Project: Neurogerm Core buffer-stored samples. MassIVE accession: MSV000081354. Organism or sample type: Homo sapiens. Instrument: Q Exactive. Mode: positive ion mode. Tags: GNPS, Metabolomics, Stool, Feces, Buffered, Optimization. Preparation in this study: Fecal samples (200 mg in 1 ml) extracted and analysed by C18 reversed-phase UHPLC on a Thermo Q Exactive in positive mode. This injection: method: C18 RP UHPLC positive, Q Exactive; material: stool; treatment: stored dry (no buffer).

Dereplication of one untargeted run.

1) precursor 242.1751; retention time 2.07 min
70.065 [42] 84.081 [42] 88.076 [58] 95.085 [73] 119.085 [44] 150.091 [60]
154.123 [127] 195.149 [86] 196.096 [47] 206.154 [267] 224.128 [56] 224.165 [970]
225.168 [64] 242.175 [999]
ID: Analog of delta-Decalactone (CCCCCC1CCCC(=O)O1); mass difference +71.0371, +C3H5NO. (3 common, 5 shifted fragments) So [M+H]+ of C13H23NO3. The formula is firmer than the structure.

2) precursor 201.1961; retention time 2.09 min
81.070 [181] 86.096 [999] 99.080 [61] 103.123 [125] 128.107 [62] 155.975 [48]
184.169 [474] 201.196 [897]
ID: Level 2: C11H24N2O | [M+H]+ | CCCCCC(=O)NCCCCCN No standard was run, so an isomer is possible.

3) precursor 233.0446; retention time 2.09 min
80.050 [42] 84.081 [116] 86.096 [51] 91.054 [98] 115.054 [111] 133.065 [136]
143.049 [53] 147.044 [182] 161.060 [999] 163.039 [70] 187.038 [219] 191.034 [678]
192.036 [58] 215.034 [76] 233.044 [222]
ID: Precursor ion composition C12H9O5+; no structure assigned.

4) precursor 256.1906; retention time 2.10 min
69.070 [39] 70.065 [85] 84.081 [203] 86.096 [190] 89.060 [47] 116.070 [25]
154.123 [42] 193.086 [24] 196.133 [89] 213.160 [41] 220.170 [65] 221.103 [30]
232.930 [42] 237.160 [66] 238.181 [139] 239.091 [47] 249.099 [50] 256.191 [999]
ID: C14H26NO3+; most likely C14H25NO3 as [M+H]+. No structure assigned.

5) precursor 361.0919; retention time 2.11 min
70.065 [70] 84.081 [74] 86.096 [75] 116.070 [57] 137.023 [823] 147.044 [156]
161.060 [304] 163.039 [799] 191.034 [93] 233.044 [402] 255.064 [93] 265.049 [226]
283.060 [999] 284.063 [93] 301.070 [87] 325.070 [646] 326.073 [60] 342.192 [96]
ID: The ion is C18H17O8+.

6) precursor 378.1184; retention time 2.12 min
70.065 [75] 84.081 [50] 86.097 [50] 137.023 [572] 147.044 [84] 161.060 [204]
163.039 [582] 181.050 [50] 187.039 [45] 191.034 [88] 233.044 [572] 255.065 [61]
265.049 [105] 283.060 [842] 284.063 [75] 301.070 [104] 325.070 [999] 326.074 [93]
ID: C18H20NO8+; most likely C18H16O8 as [M+NH4]+. No structure assigned.
Chance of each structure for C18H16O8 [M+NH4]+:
O=C(O)C1C(c2ccc(O)c(O)c2)C(C(=O)O)C1c1ccc(O)c(O)c1 (0.06)
O=C(O)CC(C(=Cc1ccc(O)c(O)c1)C(=O)O)c1ccc(O)c(O)c1 (in silico) (0.05)
not listed (0.89)

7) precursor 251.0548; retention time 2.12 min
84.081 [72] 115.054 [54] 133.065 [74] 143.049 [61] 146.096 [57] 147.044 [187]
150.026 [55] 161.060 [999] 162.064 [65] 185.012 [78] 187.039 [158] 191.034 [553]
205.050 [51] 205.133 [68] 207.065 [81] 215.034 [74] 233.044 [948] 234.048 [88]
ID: C12H11O6+; most likely C12H10O6 as [M+H]+. No structure assigned.

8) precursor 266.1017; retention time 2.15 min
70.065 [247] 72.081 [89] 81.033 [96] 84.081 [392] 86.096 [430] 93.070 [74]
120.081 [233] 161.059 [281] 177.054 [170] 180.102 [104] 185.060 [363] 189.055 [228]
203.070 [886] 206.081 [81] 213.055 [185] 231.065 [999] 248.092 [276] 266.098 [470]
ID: The ion is C13H16NO5+.

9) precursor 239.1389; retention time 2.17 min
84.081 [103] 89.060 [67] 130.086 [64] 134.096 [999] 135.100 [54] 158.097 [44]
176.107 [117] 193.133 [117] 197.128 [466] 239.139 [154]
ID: C12H19N2O3+; most likely C12H18N2O3 as [M+H]+. No structure assigned.
Chance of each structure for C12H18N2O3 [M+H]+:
CC(=O)NC(CCCCn1cccc1)C(=O)O (in silico) (0.13)
CC(=O)c1cccn1CCCCC(N)C(=O)O (in silico) (0.06)
not listed (0.81)

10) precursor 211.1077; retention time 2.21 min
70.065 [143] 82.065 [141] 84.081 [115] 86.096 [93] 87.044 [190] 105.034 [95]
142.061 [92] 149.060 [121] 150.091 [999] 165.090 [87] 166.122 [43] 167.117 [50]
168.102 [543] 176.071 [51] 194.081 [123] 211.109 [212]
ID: C10H15N2O3+; most likely C10H14N2O3 as [M+H]+. No structure assigned.

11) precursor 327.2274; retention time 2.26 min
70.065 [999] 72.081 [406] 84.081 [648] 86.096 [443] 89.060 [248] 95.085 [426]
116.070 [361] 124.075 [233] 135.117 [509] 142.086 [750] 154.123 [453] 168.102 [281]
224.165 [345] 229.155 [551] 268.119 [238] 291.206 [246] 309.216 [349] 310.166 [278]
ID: Ion formula probably C17H31N2O4+.

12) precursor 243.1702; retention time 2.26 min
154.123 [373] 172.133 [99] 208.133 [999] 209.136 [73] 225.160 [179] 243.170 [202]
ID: C12H23N2O3+; most likely C12H22N2O3 as [M+H]+. No structure assigned.
Chance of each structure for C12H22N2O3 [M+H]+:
CC(N)C(=O)NCC1(CC(=O)O)CCCCC1 (0.19)
2-[1-[(3-aminopropanoylamino)methyl]cyclohexyl]acetic acid, NCCC(=O)NCC1(CC(=O)O)CCCCC1 (0.15)
not listed (0.66)

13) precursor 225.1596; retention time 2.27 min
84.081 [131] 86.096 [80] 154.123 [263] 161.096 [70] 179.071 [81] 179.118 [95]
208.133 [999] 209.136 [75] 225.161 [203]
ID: The ion is C12H21N2O2+.

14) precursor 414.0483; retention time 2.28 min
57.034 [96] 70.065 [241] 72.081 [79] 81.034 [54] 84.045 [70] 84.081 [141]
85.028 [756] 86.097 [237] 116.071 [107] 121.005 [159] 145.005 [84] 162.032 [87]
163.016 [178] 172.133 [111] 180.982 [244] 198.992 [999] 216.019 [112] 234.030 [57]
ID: The ion is C12H23Cl3NO8+.

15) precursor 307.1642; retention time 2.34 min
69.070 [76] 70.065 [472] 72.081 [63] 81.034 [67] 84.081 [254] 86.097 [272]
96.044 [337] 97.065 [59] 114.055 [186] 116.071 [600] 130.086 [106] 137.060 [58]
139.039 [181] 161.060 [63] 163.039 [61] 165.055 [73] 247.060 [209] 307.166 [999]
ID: The ion is C16H23N2O4+. Class: Carboxylic acids and derivatives.

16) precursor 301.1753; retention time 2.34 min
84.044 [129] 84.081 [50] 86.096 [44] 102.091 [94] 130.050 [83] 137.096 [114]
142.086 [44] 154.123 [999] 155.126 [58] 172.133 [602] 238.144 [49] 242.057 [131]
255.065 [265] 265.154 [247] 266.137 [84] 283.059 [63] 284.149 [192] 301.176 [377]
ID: C14H25N2O5+; most likely C14H24N2O5 as [M+H]+. No structure assigned.
Chance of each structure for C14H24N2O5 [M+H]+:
NC(CCC(=O)NCC1(CC(=O)O)CCCCC1)C(=O)O (in silico) (0.22)
not listed (0.78)

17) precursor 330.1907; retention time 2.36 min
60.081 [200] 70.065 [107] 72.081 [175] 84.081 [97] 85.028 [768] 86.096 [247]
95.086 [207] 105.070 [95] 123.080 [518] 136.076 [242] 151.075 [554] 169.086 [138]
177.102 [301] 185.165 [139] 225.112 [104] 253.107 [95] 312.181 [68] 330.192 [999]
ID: acylcarnitine; CAR 9:2;O2; C16H27NO6; [M+H]+.

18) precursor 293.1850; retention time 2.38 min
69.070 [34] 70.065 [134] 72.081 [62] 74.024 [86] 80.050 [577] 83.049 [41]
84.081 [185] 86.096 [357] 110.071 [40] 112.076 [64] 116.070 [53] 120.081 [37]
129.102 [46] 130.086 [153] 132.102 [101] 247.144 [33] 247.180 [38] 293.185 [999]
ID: The ion is C16H25N2O3+.
Chance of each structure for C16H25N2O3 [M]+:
CC(C)CC(NC(=O)CCCC[n+]1ccccc1)C(=O)O (0.20)
not listed (0.80)

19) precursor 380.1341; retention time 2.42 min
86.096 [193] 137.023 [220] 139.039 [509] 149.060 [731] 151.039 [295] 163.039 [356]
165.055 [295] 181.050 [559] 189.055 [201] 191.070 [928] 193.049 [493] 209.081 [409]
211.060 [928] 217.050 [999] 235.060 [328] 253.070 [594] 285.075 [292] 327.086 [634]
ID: C18H22NO8+; most likely C18H18O8 as [M+NH4]+. No structure assigned.

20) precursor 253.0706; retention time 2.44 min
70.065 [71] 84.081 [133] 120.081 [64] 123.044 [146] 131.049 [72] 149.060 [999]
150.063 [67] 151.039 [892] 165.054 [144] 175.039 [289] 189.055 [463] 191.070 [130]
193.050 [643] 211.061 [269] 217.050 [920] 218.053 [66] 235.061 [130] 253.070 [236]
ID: The ion is best explained as C12H13O6+. May be an in-source fragment of 19.

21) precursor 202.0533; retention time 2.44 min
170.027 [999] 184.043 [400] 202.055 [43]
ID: C8H12NO3S+; most likely C8H11NO3S as [M+H]+. No structure assigned.

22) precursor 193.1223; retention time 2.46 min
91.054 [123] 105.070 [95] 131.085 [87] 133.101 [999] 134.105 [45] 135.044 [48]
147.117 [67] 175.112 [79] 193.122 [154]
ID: The ion is C12H17O2+.
Chance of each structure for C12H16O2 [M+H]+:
CC(=O)OC1CC2CC1C1CC=CC21 (0.22)
C=C(C)C1C=CC2(C)OC(=O)CC2C1 (0.06)
not listed (0.72)

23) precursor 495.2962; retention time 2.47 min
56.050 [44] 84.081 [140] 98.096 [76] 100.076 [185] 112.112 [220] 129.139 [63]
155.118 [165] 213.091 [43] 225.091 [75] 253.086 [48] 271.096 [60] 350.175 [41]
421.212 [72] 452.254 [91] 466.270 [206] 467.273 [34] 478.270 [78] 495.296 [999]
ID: C28H39N4O4+; most likely C28H38N4O4 as [M+H]+. No structure assigned.
Chance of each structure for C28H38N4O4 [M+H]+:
O=C1CC2NCCCNCCCCN(CCCN1)C(=O)CCc1ccc(O)c(c1)Oc1ccc2cc1 (in silico) (0.18)
not listed (0.82)

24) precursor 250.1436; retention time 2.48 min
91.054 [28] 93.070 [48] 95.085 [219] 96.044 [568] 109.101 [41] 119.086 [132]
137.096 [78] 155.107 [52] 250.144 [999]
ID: The ion is C14H20NO3+.

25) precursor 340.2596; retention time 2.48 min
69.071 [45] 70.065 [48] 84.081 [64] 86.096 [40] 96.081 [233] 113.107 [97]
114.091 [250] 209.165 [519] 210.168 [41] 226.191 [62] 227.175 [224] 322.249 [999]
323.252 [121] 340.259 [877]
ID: The ion is C18H34N3O3+. Class: Lactams.

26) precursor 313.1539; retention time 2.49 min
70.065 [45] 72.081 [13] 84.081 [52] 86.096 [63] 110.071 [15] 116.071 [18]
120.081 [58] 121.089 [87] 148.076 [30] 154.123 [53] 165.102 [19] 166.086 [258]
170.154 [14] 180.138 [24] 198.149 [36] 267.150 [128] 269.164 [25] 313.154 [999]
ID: C18H21N2O3+; most likely C18H20N2O3 as [M+H]+. No structure assigned.
Chance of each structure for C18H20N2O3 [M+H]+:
Phe-Phe, NC(Cc1ccccc1)C(=O)NC(Cc1ccccc1)C(=O)O (0.28)
not listed (0.72)

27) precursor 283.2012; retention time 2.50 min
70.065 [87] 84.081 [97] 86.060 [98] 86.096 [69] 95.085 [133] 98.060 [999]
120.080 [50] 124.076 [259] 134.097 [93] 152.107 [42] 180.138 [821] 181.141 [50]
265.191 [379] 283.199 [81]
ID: C15H27N2O3+; most likely C15H26N2O3 as [M+H]+. No structure assigned.

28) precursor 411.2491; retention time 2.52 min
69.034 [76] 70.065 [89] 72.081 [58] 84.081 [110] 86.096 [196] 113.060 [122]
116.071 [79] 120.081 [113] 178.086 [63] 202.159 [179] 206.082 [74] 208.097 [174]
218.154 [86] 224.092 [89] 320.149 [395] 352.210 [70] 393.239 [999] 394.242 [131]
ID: Ion formula probably C21H35N2O6+.

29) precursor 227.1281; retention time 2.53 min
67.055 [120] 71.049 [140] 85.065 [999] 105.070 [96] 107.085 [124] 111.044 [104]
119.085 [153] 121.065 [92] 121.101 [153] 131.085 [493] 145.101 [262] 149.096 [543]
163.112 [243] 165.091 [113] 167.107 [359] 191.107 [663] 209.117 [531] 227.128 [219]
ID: [M+H]+ of C12H18O4. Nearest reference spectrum 12-hydroxyjasmonic acid, C(C=CCC1C(=O)CCC1CC(=O)O)CO; the fit is partial, so an isomer is as likely.
